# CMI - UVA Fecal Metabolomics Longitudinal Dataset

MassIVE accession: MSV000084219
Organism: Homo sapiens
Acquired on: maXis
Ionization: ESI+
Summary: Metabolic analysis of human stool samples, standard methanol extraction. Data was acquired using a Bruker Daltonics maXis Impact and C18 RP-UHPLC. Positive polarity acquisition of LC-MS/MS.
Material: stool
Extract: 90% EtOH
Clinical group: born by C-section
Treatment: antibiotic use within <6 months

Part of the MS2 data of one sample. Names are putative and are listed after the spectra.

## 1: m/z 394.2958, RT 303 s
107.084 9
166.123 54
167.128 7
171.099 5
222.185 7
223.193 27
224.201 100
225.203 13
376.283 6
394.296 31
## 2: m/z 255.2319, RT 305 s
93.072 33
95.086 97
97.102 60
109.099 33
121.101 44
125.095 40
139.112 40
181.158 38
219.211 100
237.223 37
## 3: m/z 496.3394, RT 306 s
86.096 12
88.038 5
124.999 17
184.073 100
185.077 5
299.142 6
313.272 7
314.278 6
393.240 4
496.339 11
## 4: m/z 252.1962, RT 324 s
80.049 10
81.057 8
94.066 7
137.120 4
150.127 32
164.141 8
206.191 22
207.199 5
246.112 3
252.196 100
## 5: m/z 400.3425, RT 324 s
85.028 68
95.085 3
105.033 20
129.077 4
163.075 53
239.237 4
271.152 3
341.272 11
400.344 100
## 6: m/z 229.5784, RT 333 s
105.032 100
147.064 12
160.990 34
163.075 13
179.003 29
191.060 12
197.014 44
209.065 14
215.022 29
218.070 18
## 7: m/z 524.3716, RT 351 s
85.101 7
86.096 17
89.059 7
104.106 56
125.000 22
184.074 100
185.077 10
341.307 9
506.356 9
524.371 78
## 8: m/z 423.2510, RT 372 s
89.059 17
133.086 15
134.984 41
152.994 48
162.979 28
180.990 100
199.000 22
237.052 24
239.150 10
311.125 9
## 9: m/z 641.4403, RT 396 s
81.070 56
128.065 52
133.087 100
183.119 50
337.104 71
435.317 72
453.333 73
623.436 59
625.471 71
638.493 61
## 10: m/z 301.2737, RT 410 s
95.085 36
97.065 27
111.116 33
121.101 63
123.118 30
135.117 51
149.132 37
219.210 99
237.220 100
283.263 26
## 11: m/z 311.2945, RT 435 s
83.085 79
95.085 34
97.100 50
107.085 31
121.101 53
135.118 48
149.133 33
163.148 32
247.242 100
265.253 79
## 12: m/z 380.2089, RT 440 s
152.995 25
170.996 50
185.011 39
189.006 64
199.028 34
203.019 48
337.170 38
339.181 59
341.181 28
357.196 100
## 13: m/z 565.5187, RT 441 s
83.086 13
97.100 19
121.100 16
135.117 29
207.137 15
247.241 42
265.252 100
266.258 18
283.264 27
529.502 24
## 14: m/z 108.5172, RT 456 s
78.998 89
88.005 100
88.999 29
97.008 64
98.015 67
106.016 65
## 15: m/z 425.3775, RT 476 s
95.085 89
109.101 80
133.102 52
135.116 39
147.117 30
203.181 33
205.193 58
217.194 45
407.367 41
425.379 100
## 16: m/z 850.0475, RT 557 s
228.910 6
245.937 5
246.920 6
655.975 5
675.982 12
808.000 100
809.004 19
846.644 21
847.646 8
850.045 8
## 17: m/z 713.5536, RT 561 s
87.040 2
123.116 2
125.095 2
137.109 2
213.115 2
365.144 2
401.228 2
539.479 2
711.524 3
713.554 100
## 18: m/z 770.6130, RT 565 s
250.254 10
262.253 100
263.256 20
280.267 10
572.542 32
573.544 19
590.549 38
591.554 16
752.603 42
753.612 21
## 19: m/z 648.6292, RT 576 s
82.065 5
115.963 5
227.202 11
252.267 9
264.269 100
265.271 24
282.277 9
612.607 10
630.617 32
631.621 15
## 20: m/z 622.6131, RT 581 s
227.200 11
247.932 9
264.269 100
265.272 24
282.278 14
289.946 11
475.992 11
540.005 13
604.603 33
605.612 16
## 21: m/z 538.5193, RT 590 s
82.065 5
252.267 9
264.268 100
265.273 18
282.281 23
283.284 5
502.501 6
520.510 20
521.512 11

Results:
1 (394.2958): Composition C23H40NO4+; not identified further.
Peak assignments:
m/z 394.296 C23H40NO4+ precursor
m/z 224.201 C14H26NO+
m/z 222.185 C14H24NO+
m/z 166.123 C10H16NO+
2 (255.2319): Composition C16H31O2+; not identified further. Likely class: Fatty Acyls. Estimated probability 1.00.
Peak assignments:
m/z 219.211 C16H27+ (loss of 2 H2O)
m/z 181.158 C12H21O+ (loss of C4H10O)
m/z 139.112 C9H15O+
m/z 125.095 C8H13O+
m/z 121.101 C9H13+
m/z 97.102 C7H13+
m/z 95.086 C7H11+
3 (496.3394): Composition C24H51NO7P+; not identified further. Likely class: Glycerophospholipids. Estimated probability 0.99.
Peak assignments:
m/z 496.339 C24H51NO7P+ precursor
m/z 393.240 C19H38O6P+
m/z 184.073 C5H15NO4P+
m/z 124.999 C2H6O4P+
m/z 86.096 C5H12N+
4 (252.1962): Composition C15H26NO2+; not identified further. Likely class: Carboxylic acids and derivatives. Estimated probability 0.98.
Peak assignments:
m/z 252.196 C15H26NO2+ precursor
m/z 150.127 C10H16N+
m/z 94.066 C6H8N+
m/z 80.049 C5H6N+
5 (400.3425): Composition C23H46NO4+; not identified further. Likely class: Fatty Acyls. Estimated probability 1.00.
Peak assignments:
m/z 400.344 C23H46NO4+ precursor
m/z 239.237 C16H31O+
m/z 163.075 C10H11O2+
m/z 105.033 C7H5O+
m/z 95.085 C7H11+
m/z 85.028 C4H5O2+
6 (229.5784): Unknown.
7 (524.3716): Lipid: LPC 18:0 (C26H54NO7P, [M+H]+).
Peak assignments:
m/z 524.371 C26H55NO7P+ precursor
m/z 184.074 C5H15NO4P+
m/z 125.000 C2H6O4P+
m/z 104.106 C5H14NO+
m/z 86.096 C5H12N+
m/z 85.101 C6H13+
8 (423.2510): Ion C20H40O7P+, likely [M+H]+ of C20H39O7P; structure open. Estimated probability 0.99.
Peak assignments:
m/z 311.125 C12H24O7P+
m/z 237.052 C8H14O6P+
m/z 199.000 C4H8O7P+
m/z 180.990 C4H6O6P+
m/z 162.979 C4H4O5P+
m/z 152.994 C3H6O5P+
m/z 134.984 C3H4O4P+
m/z 133.086 C6H13O3+
m/z 89.059 C4H9O2+
Ranked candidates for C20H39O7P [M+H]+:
dibutyl 2-dibutoxyphosphorylbutanedioate, CCCCOC(=O)CC(C(=O)OCCCC)P(=O)(OCCCC)OCCCC: 34%
(1,4-dioctoxy-1,4-dioxobutan-2-yl)phosphonic acid, CCCCCCCCOC(=O)CC(C(=O)OCCCCCCCC)P(=O)(O)O: 7%
something else: 59%
9 (641.4403): Not annotated.
10 (301.2737): Ion C18H37O3+, likely [M+H]+ of C18H36O3; structure open.
Peak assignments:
m/z 283.263 C18H35O2+ (loss of H2O)
m/z 237.220 C16H29O+ (loss of C2H8O2)
m/z 219.210 C16H27+ (loss of C2H10O3)
m/z 149.132 C11H17+
m/z 135.117 C10H15+
m/z 121.101 C9H13+
m/z 111.116 C8H15+
m/z 97.065 C6H9O+
m/z 95.085 C7H11+
Ranked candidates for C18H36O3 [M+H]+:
ethyl 10-hydroxyhexadecanoate, CCCCCCC(O)CCCCCCCCC(=O)OCC: 8%
ethyl 9-hydroxyhexadecanoate, CCCCCCCC(O)CCCCCCCC(=O)OCC: 5%
something else: 87%
11 (311.2945): Ion C20H39O2+, likely [M+H]+ of C20H38O2; structure open. Likely class: Fatty Acyls. Estimated probability 0.96.
Peak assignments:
m/z 265.253 C18H33O+ (loss of C2H6O)
m/z 247.242 C18H31+ (loss of C2H8O2)
m/z 163.148 C12H19+
m/z 121.101 C9H13+
m/z 107.085 C8H11+
m/z 97.100 C7H13+
m/z 95.085 C7H11+
m/z 83.085 C6H11+
12 (380.2089): No annotation.
13 (565.5187): Composition C36H69O4+; not identified further. Estimated probability 1.00.
Peak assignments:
m/z 283.264 C18H35O2+
m/z 265.252 C18H33O+
m/z 247.241 C18H31+
m/z 207.137 C13H19O2+
m/z 135.117 C10H15+
m/z 121.100 C9H13+
m/z 83.086 C6H11+
14 (108.5172): Unassigned.
15 (425.3775): Composition C30H49O+; not identified further. Likely class: Prenol lipids.
Peak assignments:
m/z 425.379 C30H49O+ precursor
m/z 407.367 C30H47+ (loss of H2O)
m/z 217.194 C16H25+
m/z 147.117 C11H15+
m/z 135.116 C10H15+
m/z 133.102 C10H13+
m/z 109.101 C8H13+
m/z 95.085 C7H11+
16 (850.0475): No confident match or formula.
17 (713.5536): Unknown.
18 (770.6130): Ion C44H84NO9+, likely [M+H]+ of C44H83NO9; structure open. Likely class: Sphingolipids.
Peak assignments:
m/z 753.612 C44H83NO8+•
m/z 752.603 C44H82NO8+ (loss of H2O)
m/z 590.549 C38H72NO3+
m/z 573.544 C35H73O5+
m/z 262.253 C18H32N+
19 (648.6292): [M+H]+ of Cer 18:1;O2/24:1, C42H81NO3 (rule-based lipid annotation).
Peak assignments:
m/z 630.617 C42H80NO2+ (loss of H2O)
m/z 612.607 C42H78NO+ (loss of 2 H2O)
m/z 264.269 C18H34N+
m/z 82.065 C5H8N+
20 (622.6131): Cer 18:1;O2/22:0, C40H79NO3, [M+H]+; ceramide by its class-specific fragments.
Peak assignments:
m/z 604.603 C40H78NO2+ (loss of H2O)
m/z 282.278 C18H36NO+
m/z 264.269 C18H34N+
m/z 227.200 C14H27O2+
21 (538.5193): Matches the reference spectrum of Cer 18:1;O2/16:0: C34H67NO3, ion [M+H]+. Double-bond positions are not determined. Class: ceramide.
Peak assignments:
m/z 264.268 C18H34N+
m/z 252.267 C17H34N+
